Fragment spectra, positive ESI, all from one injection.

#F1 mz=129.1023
55.054;7 <C4H7+ (C2H6N2O lost)>
55.935;8
58.065;3
65.992;5
72.081;48 <C4H10N+ (C2H3NO lost)>
74.023;4
77.001;15
79.026;4
83.049;4
84.044;100 <C4H6NO+ (C2H7N lost)>
84.081;23 <C5H10N+ (CH3NO lost)>
86.006;38
103.912;3
111.968;11
112.112;24
112.967;7
129.102;6 <C6H13N2O+ (precursor)>
Annotation?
Ion formula C6H13N2O+; adduct and structure open. Possibly formed in the source. It comes off at 63 s.

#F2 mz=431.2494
60.081;2
69.070;2
70.065;5 <C4H8N+>
72.081;17 <C4H10N+>
84.044;9 <C4H6NO+>
86.096;100 <C5H12N+>
87.100;4
102.055;6 <C4H8NO2+>
130.064;7 <C9H8N+>
132.101;8 <C6H14NO2+>
143.117;7 <C7H15N2O+>
157.076;18 <C10H9N2+>
171.112;5 <C8H15N2O2+>
182.121;2
197.128;2
203.081;21 <C11H11N2O2+>
203.139;3
215.138;3
229.118;4
243.133;17 <C11H19N2O4+ (C8H16N2O3 lost)>
261.141;3
300.154;5 <C13H22N3O5+ (C6H13NO2 lost)>
Which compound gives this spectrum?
Ion C19H35N4O7+, likely [M+H]+ of C19H34N4O7; structure open. It comes off at 238 s.

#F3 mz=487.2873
70.065;13 <C4H8N+>
72.081;7 <C4H10N+>
84.081;7 <C5H10N+>
86.096;100 <C5H12N+>
87.055;8 <C3H7N2O+>
98.024;7 <C4H4NO2+>
99.055;11 <C4H7N2O+>
113.071;7 <C5H9N2O+>
120.081;5 <C8H10N+>
127.049;5 <C5H7N2O2+>
129.102;5 <C6H13N2O+>
141.065;10 <C6H9N2O2+>
143.118;20 <C7H15N2O+>
158.092;18 <C6H12N3O2+>
169.060;49 <C7H9N2O3+>
171.111;8
184.071;12 <C7H10N3O3+>
186.087;78 <C7H12N3O3+>
226.081;10 <C9H12N3O4+>
243.108;62 <C9H15N4O4+>
328.199;10
356.189;27
Identity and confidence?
Ion C21H39N6O7+, likely [M+H]+ of C21H38N6O7; structure open. It comes off at 251 s.

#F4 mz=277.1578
61.011;21 <C2H5S+>
70.065;93 <C4H8N+>
84.044;18 <C4H6NO+ (C8H19NO2S lost)>
86.096;2
118.068;100 <C5H12NS+ (C7H13NO3 lost)>
120.081;49 <C8H10N+ (C4H15NO3S lost)>
186.092;4
231.112;12
259.106;14
277.157;30 <C12H25N2O3S+ (precursor)>
Annotation?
Ion C12H25N2O3S+, likely [M+H]+ of C12H24N2O3S; structure open. Likely class: Carboxylic acids and derivatives. It comes off at 226 s.

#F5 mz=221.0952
56.050;18 <C3H6N+ (C5H11NO3S lost)>
61.011;9 <C2H5S+ (C6H12N2O3 lost)>
72.081;12
74.060;11 <C3H8NO+ (C5H9NO2S lost)>
75.063;3
82.065;3
84.044;5
86.096;5
102.055;6 <C4H8NO2+ (C4H9NOS lost)>
104.053;43 <C4H10NS+ (C4H7NO3 lost)>
127.087;18 <C6H11N2O+ (C2H6O2S lost)>
130.050;6
130.065;14
132.045;5
133.032;31 <C5H9O2S+ (C3H8N2O lost)>
150.058;100 <C5H12NO2S+ (C3H5NO lost)>
157.076;8
158.060;12
173.092;8 <C7H13N2O3+ (CH4S lost)>
175.087;23
203.082;3
221.094;15 <C8H17N2O3S+ (precursor)>
What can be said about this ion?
Level 3: related to the [M+H]+ ion of Met-C4:0, CCCC(=O)NC(CCSC)C(=O)O, with +N -CH (+0.9952 Da). So [M+H]+ of C8H16N2O3S. The link is tentative. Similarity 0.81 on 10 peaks. It comes off at 67 s.

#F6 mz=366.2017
60.044;22 <C2H6NO+>
70.028;2
81.070;2
86.096;79 <C5H12N+>
87.055;18 <C3H7N2O+>
120.080;40 <C8H10N+>
128.107;9 <C7H14NO+>
144.081;2
162.091;4
166.086;18 <C9H12NO2+>
173.128;100 <C8H17N2O2+ (C10H11NO3 lost)>
201.123;37 <C9H17N2O3+ (C9H11NO2 lost)>
207.112;11 <C11H15N2O2+ (C7H13NO3 lost)>
235.106;5 <C12H15N2O3+ (C6H13NO2 lost)>
279.170;4
Best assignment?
Ion C18H28N3O5+, likely [M+H]+ of C18H27N3O5; structure open. Likely class: Polypeptides. It comes off at 259 s.
Ranked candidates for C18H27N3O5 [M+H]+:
Ile-Ser-Phe, CCC(C)C(N)C(=O)NC(CO)C(=O)NC(Cc1ccccc1)C(=O)O 0.50
Leu-Ser-Phe, CC(C)CC(N)C(=O)NC(CO)C(=O)NC(Cc1ccccc1)C(=O)O 0.12
none of these 0.38

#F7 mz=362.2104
55.054;5 <C4H7+>
56.050;17 <C3H6N+>
57.070;7 <C4H9+>
61.011;25 <C2H5S+>
70.065;11 <C4H8N+>
72.081;52 <C4H10N+>
84.081;5 <C5H10N+>
86.096;50 <C5H12N+>
104.052;57 <C4H10NS+>
109.065;5 <C7H9O+>
110.096;17 <C7H12N+>
132.102;6 <C6H14NO2+>
155.117;14 <C8H15N2O+>
157.133;11 <C8H17N2O+>
158.099;40 <C8H16NS+>
158.137;5
185.127;14 <C9H17N2O2+ (C7H15NO2S lost)>
186.130;5
203.121;100 <C9H19N2OS+ (C7H13NO3 lost)>
231.115;46 <C10H19N2O2S+ (C6H13NO2 lost)>
231.169;10 <C11H23N2O3+ (C5H9NOS lost)>
What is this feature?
Ion C16H32N3O4S+, likely [M+H]+ of C16H31N3O4S; structure open. It comes off at 250 s.

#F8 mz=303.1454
83.060;11 <C4H7N2+>
84.081;4 <C5H10N+>
86.096;9 <C5H12N+>
87.055;3
89.014;3
93.044;8 <C5H5N2+>
110.071;100 <C5H8N3+ (C10H11NO3 lost)>
130.963;3
133.061;6 <C4H9N2O3+ (C11H10N2 lost)>
143.119;4
156.077;8 <C6H10N3O2+ (C9H9NO lost)>
208.883;7
226.892;5
303.146;19 <C15H19N4O3+ (precursor)>
What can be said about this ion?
Ion C15H19N4O3+, likely [M+H]+ of C15H18N4O3; structure open. Likely class: Carboxylic acids and derivatives. It comes off at 83 s.
Ranked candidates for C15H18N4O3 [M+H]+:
Histidinyl-Phenylalanine, NC(Cc1cnc[nH]1)C(=O)NC(Cc1ccccc1)C(=O)O 0.45
none of these 0.55

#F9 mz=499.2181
70.065;8 <C4H8N+>
72.080;2
86.096;3
103.054;4
120.080;100 <C8H10N+>
159.075;4 <C6H11N2O3+>
166.086;15 <C9H12NO2+>
191.118;3
217.096;6 <C12H13N2O2+>
235.106;10 <C12H15N2O3+>
237.123;16 <C12H17N2O3+>
263.102;22 <C13H15N2O4+>
334.138;9 <C16H20N3O5+ (C9H11NO2 lost)>
352.148;2
494.018;3
Identity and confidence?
Ion C25H31N4O7+, likely [M+H]+ of C25H30N4O7; structure open. Likely class: Polypeptides. It comes off at 255 s.
Ranked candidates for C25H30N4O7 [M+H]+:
CC(NC(=O)C(CC(=O)O)NC(=O)C(N)Cc1ccccc1)C(=O)NC(Cc1ccccc1)C(=O)O (in silico) 0.21
none of these 0.79

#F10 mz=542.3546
52.031;3
70.065;100 <C4H8N+>
72.080;24 <C4H10N+>
74.060;7 <C3H8NO+>
75.873;3
84.080;3
86.096;42 <C5H12N+>
153.101;3
171.112;5 <C8H15N2O2+>
185.164;17 <C10H21N2O+>
199.108;4 <C9H15N2O3+>
213.159;6 <C11H21N2O2+>
215.137;4
229.154;84 <C11H21N2O3+>
283.282;4
314.206;7 <C15H28N3O4+>
330.201;17 <C15H28N3O5+>
398.173;4
524.339;5
Identity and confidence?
Ion C26H48N5O7+, likely [M+H]+ of C26H47N5O7; structure open. Likely class: Polypeptides. It comes off at 259 s.

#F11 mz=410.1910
55.054;8 <C4H7+>
70.065;4 <C4H8N+>
72.081;100 <C4H10N+>
83.908;2
84.044;19 <C4H6NO+>
84.080;6 <C5H10N+>
86.096;9 <C5H12N+>
93.129;2
102.055;18 <C4H8NO2+>
120.080;4 <C8H10N+>
129.102;5 <C6H13N2O+>
136.075;19 <C8H10NO+>
165.054;8 <C9H9O3+>
182.080;13 <C9H12NO3+>
183.111;4 <C9H15N2O2+>
200.992;2
201.123;30 <C9H17N2O3+>
229.117;42 <C10H17N2O4+ (C9H11NO3 lost)>
247.106;3
293.112;9
Which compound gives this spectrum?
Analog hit: Glu-Val-Phe | CC(C)C(NC(=O)C(N)CCC(=O)O)C(=O)NC(Cc1ccccc1)C(=O)O | [M+H]+ | delta +15.9949 | +O. That gives C19H27N3O7 ([M+H]+). The link is tentative. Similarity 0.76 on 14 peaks. It comes off at 198 s.

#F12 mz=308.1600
70.065;5 <C4H8N+>
72.080;6 <C4H10N+>
84.044;4
84.080;6 <C5H10N+>
86.096;12 <C5H12N+>
96.916;2
103.054;2
115.086;59 <C5H11N2O+ (C10H11NO3 lost)>
118.037;2
120.080;100 <C8H10N+ (C7H12N2O4 lost)>
143.081;51 <C6H11N2O2+ (C9H11NO2 lost)>
144.066;5 <C6H10NO3+ (C9H12N2O lost)>
152.083;2
166.086;81 <C9H12NO2+ (C6H10N2O2 lost)>
237.123;11 <C12H17N2O3+ (C3H5NO lost)>
308.156;4
Best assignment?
Ion C15H22N3O4+, likely [M+H]+ of C15H21N3O4; structure open. It comes off at 212 s.

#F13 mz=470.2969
70.065;100 <C4H8N+>
86.096;22 <C5H12N+>
141.102;3
143.117;20 <C7H15N2O+>
171.112;10 <C8H15N2O2+>
183.148;3
229.154;77 <C11H21N2O3+>
242.149;3
300.190;6 <C14H26N3O4+ (C8H14N2O2 lost)>
409.481;3
What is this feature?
Ion C22H40N5O6+, likely [M+H]+ of C22H39N5O6; structure open. Likely class: Polypeptides. It comes off at 258 s.

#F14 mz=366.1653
56.050;4 <C3H6N+>
69.070;7
70.065;5 <C4H8N+>
72.081;10 <C4H10N+>
84.044;22 <C4H6NO+>
84.081;7 <C5H10N+>
86.096;100 <C5H12N+>
102.055;38 <C4H8NO2+>
120.080;71 <C8H10N+>
129.102;3 <C6H13N2O+>
136.075;13 <C8H10NO+>
155.081;17 <C7H11N2O2+>
157.133;24 <C8H17N2O+>
165.054;11
166.086;37 <C9H12NO2+>
173.092;27 <C7H13N2O3+ (C10H11NO3 lost)>
182.081;21
183.076;4 <C8H11N2O3+ (C9H13NO3 lost)>
185.128;27
201.086;32 <C8H13N2O4+ (C9H11NO2 lost)>
219.148;4
253.118;7
Which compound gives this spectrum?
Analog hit: Glu-Val-Phe | CC(C)C(NC(=O)C(N)CCC(=O)O)C(=O)NC(Cc1ccccc1)C(=O)O | [M+H]+ | delta -28.0313 | -C2H4. Likely C17H23N3O6, observed as [M+H]+. Treat the relationship as a lead only. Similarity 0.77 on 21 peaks. It comes off at 213 s.

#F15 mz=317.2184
84.044;4 <C4H6NO+>
84.081;100 <C5H10N+>
86.096;9 <C5H12N+>
99.929;3
129.102;23 <C6H13N2O+ (C8H16N2O3 lost)>
130.050;5 <C5H8NO3+ (C9H21N3O lost)>
143.118;5 <C7H15N2O+ (C7H14N2O3 lost)>
147.076;6 <C5H11N2O3+ (C9H18N2O lost)>
180.125;3
258.999;3
300.191;4 <C14H26N3O4+ (NH3 lost)>
317.218;38 <C14H29N4O4+ (precursor)>
What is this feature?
Ion C14H29N4O4+, likely [M+H]+ of C14H28N4O4; structure open. It comes off at 90 s.
Ranked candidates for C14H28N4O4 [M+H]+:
Lys-Gly-Ile, CCC(C)C(NC(=O)CNC(=O)C(N)CCCCN)C(=O)O 0.08
Lys-Gly-Leu, CC(C)CC(NC(=O)CNC(=O)C(N)CCCCN)C(=O)O 0.06
none of these 0.86

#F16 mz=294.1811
84.044;4 <C4H6NO+>
84.081;100 <C5H10N+>
101.107;4
120.081;21 <C8H10N+ (C7H14N2O3 lost)>
129.102;16 <C6H13N2O+ (C9H11NO2 lost)>
130.050;7 <C5H8NO3+ (C10H16N2 lost)>
147.076;8 <C5H11N2O3+ (C10H13N lost)>
190.786;3
231.903;3
255.787;3
277.155;5 <C15H21N2O3+ (NH3 lost)>
294.180;19 <C15H24N3O3+ (precursor)>
Best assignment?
Ion C15H24N3O3+, likely [M+H]+ of C15H23N3O3; structure open. Likely class: Carboxylic acids and derivatives. It comes off at 92 s.
Ranked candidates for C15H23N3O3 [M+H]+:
Lysylphenylalanine, NCCCCC(N)C(=O)NC(Cc1ccccc1)C(=O)O 0.47
phenylalanyllysine, NCCCCC(NC(=O)C(N)Cc1ccccc1)C(=O)O 0.11
none of these 0.42

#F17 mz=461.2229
55.054;9 <C4H7+>
70.065;13 <C4H8N+>
72.081;100 <C4H10N+>
74.060;8 <C3H8NO+>
84.044;79 <C4H6NO+>
84.081;18 <C5H10N+>
86.096;90 <C5H12N+>
102.055;56 <C4H8NO2+>
129.102;15 <C6H13N2O+>
132.102;29 <C6H14NO2+>
143.118;6 <C7H15N2O+>
155.081;18 <C7H11N2O2+>
173.092;21 <C7H13N2O3+>
187.105;6
197.128;20 <C10H17N2O2+>
201.086;41 <C8H13N2O4+>
201.122;9 <C9H17N2O3+>
215.138;10 <C10H19N2O3+>
231.169;22 <C11H23N2O3+>
243.133;51 <C11H19N2O4+>
261.144;23 <C11H21N2O5+>
330.130;14 <C13H20N3O7+ (C6H13NO2 lost)>
Identity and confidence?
Ion C19H33N4O9+, likely [M+H]+ of C19H32N4O9; structure open. Likely class: Polypeptides. It comes off at 209 s.

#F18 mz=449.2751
55.054;4 <C4H7+>
72.081;41 <C4H10N+>
84.951;3
86.096;30 <C5H12N+>
120.080;100 <C8H10N+>
143.118;14 <C7H15N2O+>
162.091;8 <C10H12NO+>
167.033;6 <C8H7O4+>
171.113;15 <C8H15N2O2+>
180.101;4
188.107;4
204.069;3
216.101;15 <C13H14NO2+>
242.213;4
244.096;10 <C14H14NO3+>
262.106;8 <C14H16NO4+ (C9H21N3O lost)>
279.169;31 <C15H23N2O3+ (C8H14N2O2 lost)>
284.196;5 <C14H26N3O3+ (C9H11NO2 lost)>
287.090;10
290.101;7 <C15H16NO5+ (C8H21N3 lost)>
308.112;47 <C13H16N4O5+•>
318.180;7 <C17H24N3O3+ (C6H13NO2 lost)>
Best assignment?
Ion C23H37N4O5+, likely [M+H]+ of C23H36N4O5; structure open. Likely class: Polypeptides. It comes off at 274 s.

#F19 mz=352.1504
56.050;13 <C3H6N+>
70.065;12 <C4H8N+>
72.080;10 <C4H10N+>
82.065;8 <C5H8N+>
84.044;23 <C4H6NO+>
84.080;12 <C5H10N+>
86.096;49 <C5H12N+>
96.044;13 <C5H6NO+>
102.054;22 <C4H8NO2+>
104.053;19
120.080;100 <C8H10N+>
121.028;9 <C7H5O2+>
124.039;9 <C6H6NO2+>
127.086;38 <C6H11N2O+>
141.066;29 <C6H9N2O2+>
159.076;30 <C6H11N2O3+ (C10H11NO3 lost)>
166.086;63 <C9H12NO2+ (C7H10N2O4 lost)>
175.090;20
187.071;36 <C7H11N2O4+ (C9H11NO2 lost)>
203.084;11
223.107;12 <C11H15N2O3+ (C5H7NO3 lost)>
274.092;10
Best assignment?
Ion C16H22N3O6+, likely [M+H]+ of C16H21N3O6; structure open. It comes off at 206 s.
Ranked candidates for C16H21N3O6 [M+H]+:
Gly-Glu-Phe, NCC(=O)NC(CCC(=O)O)C(=O)NC(Cc1ccccc1)C(=O)O 0.30
Glu-Gly-Phe, NC(CCC(=O)O)C(=O)NCC(=O)NC(Cc1ccccc1)C(=O)O 0.05
none of these 0.65

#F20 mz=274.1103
67.054;13 <C5H7+>
79.054;6 <C6H7+ (C6H13NO4S lost)>
86.096;7
91.054;59 <C7H7+ (C5H13NO4S lost)>
93.070;10 <C7H9+ (C5H11NO4S lost)>
105.070;100 <C8H9+ (C4H11NO4S lost)>
109.065;17 <C7H9O+ (C5H11NO3S lost)>
119.049;27 <C8H7O+ (C4H13NO3S lost)>
133.064;37 <C9H9O+ (C3H11NO3S lost)>
135.080;9 <C9H11O+ (C3H9NO3S lost)>
137.059;18 <C8H9O2+ (C4H11NO2S lost)>
151.075;38 <C9H11O2+ (C3H9NO2S lost)>
161.059;11 <C10H9O2+ (C2H11NO2S lost)>
179.070;28 <C10H11O3+ (C2H9NOS lost)>
197.080;34 <C10H13O4+ (C2H7NS lost)>
257.083;35 <C12H17O4S+ (NH3 lost)>
271.118;8
274.110;12 <C12H20NO4S+ (precursor)>
Which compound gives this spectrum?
Ion formula probably C12H20NO4S+. It comes off at 218 s.

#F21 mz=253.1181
56.050;2
74.060;7 <C3H8NO+ (C9H9NO3 lost)>
91.054;6 <C7H7+ (C5H10N2O4 lost)>
95.049;4
118.065;5 <C8H8N+ (C4H9NO4 lost)>
119.049;12 <C8H7O+ (C4H10N2O3 lost)>
120.081;11 <C8H10N+ (C4H7NO4 lost)>
123.044;22 <C7H7O2+ (C5H10N2O2 lost)>
136.076;77 <C8H10NO+ (C4H7NO3 lost)>
144.044;5 <C9H6NO+ (C3H11NO3 lost)>
147.044;11 <C9H7O2+ (C3H10N2O2 lost)>
161.071;4
165.055;41 <C9H9O3+ (C3H8N2O lost)>
182.081;100 <C9H12NO3+ (C3H5NO lost)>
207.113;10 <C11H15N2O2+ (CH2O2 lost)>
253.117;14 <C12H17N2O4+ (precursor)>
Identity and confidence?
Ion C12H17N2O4+, likely [M+H]+ of C12H16N2O4; structure open. Likely class: Carboxylic acids and derivatives. It comes off at 74 s.
Ranked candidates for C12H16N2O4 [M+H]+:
CC(N)C(=O)NC(Cc1ccc(O)cc1)C(=O)O 0.50
CNCC(=O)NC(Cc1ccc(O)cc1)C(=O)O 0.03
none of these 0.47

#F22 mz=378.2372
55.054;5 <C4H7+>
66.042;2
69.070;7 <C5H9+>
72.081;55 <C4H10N+>
81.070;3
86.096;100 <C5H12N+>
97.065;3
120.080;33 <C8H10N+>
157.087;3
166.086;7 <C9H12NO2+>
173.120;2
185.164;49 <C10H21N2O+ (C10H11NO3 lost)>
213.159;38 <C11H21N2O2+ (C9H11NO2 lost)>
219.147;8 <C13H19N2O+ (C7H13NO3 lost)>
247.142;4
265.156;3
266.890;3
279.170;6 <C15H23N2O3+ (C5H9NO lost)>
Identity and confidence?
Ion C20H32N3O4+, likely [M+H]+ of C20H31N3O4; structure open. Likely class: Polypeptides. It comes off at 264 s.
Ranked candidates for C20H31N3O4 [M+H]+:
Ile-Val-Phe, CCC(C)C(N)C(=O)NC(C(=O)NC(Cc1ccccc1)C(=O)O)C(C)C 0.44
Leu-Val-Phe, CC(C)CC(N)C(=O)NC(C(=O)NC(Cc1ccccc1)C(=O)O)C(C)C 0.04
Val-Ile-Phe, CCC(C)C(NC(=O)C(N)C(C)C)C(=O)NC(Cc1ccccc1)C(=O)O 0.03
none of these 0.49

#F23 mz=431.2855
55.054;8 <C4H7+>
69.070;5 <C5H9+>
70.065;6 <C4H8N+>
72.081;90 <C4H10N+>
74.060;12 <C3H8NO+>
84.044;10 <C4H6NO+>
86.096;100 <C5H12N+>
87.100;4
101.071;16 <C4H9N2O+>
102.055;4 <C4H8NO2+>
128.106;10 <C7H14NO+>
132.102;8 <C6H14NO2+>
141.066;4 <C6H9N2O2+>
157.132;5 <C8H17N2O+>
173.128;58 <C8H17N2O2+>
185.129;5 <C9H17N2O2+>
187.070;9 <C7H11N2O4+>
201.123;30 <C9H17N2O3+>
231.170;35 <C11H23N2O3+>
245.185;10 <C12H25N2O3+ (C8H14N2O3 lost)>
300.154;5 <C13H22N3O5+ (C7H17NO lost)>
300.189;9 <C14H26N3O4+ (C6H13NO2 lost)>
Identity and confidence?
Ion C20H39N4O6+, likely [M+H]+ of C20H38N4O6; structure open. It comes off at 249 s.

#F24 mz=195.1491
55.054;9 <C4H7+ (C7H12N2O lost)>
58.949;5
70.065;100 <C4H8N+ (C7H11NO lost)>
83.085;15 <C6H11+ (C5H8N2O lost)>
89.059;61
95.085;9 <C7H11+ (C4H8N2O lost)>
107.070;10
133.086;13
135.042;7
136.047;8
138.065;10
178.122;59 <C11H16NO+ (NH3 lost)>
195.149;84 <C11H19N2O+ (precursor)>
Annotation?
Ion formula C11H19N2O+; adduct and structure open. It comes off at 209 s.
Ranked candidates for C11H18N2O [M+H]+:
2-amino-N-but-3-ynylcyclohexane-1-carboxamide, C#CCCNC(=O)C1CCCCC1N 0.07
3-amino-N-but-3-ynylcyclohexane-1-carboxamide, C#CCCNC(=O)C1CCCC(N)C1 0.05
none of these 0.88

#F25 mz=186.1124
55.054;11 <C4H7+ (C5H9NO3 lost)>
55.935;3
59.940;3
69.033;7 <C4H5O+ (C5H11NO2 lost)>
73.104;2
81.070;7 <C6H9+ (C3H7NO3 lost)>
83.049;2
83.085;21 <C6H11+ (C3H5NO3 lost)>
100.967;6
109.064;22 <C7H9O+ (C2H7NO2 lost)>
111.044;4
115.953;3
116.971;3
118.967;3
119.975;6
123.080;6 <C8H11O+ (CH5NO2 lost)>
126.091;100 <C7H12NO+ (C2H4O2 lost)>
168.101;2
169.085;3
181.950;3
186.112;30 <C9H16NO3+ (precursor)>
What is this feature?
Ion C9H16NO3+, likely [M+H]+ of C9H15NO3; structure open. It comes off at 254 s.

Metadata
Organism: Mus musculus
Instrument: Q Exactive
Title: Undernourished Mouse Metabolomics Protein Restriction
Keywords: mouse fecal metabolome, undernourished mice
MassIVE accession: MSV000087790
